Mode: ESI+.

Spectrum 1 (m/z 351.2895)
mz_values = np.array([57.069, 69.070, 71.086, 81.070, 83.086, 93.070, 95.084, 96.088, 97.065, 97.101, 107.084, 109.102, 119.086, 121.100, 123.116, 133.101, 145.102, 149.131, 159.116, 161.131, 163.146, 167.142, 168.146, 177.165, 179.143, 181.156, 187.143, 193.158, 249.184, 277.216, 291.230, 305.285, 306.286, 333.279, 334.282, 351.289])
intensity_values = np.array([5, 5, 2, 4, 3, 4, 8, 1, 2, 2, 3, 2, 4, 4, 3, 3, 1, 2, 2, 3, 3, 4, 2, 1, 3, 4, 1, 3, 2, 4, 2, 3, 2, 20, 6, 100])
ann = ["C4H9+", "C5H9+", "C5H11+", "C6H9+", "C6H11+", "C7H9+", "C7H11+", "", "C6H9O+", "C7H13+", "C8H11+", "", "C9H11+", "C9H13+", "C9H15+", "C10H13+", "C11H13+", "", "C12H15+ (loss of C10H24O3)", "", "", "C11H19O+ (loss of C11H20O2)", "", "", "C12H19O+ (loss of C10H20O2)", "", "", "C13H21O+ (loss of C9H18O2)", "C16H25O2+ (loss of C6H14O)", "C18H29O2+ (loss of C4H10O)", "C19H31O2+ (loss of C3H8O)", "", "", "C22H37O2+ (loss of H2O)", "", "C22H39O3+ (precursor)"]
Assignment: The ion is C22H39O3+. (p = 0.97). Retention 7.9 min.

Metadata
Organism: Tunicata
Mass spectrometer: 6545 Q-TOF LC/MS
Preparation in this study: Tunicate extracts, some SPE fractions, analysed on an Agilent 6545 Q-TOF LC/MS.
Method: Agilent 6545 Q-TOF LC/MS
Material: tunicate
Study: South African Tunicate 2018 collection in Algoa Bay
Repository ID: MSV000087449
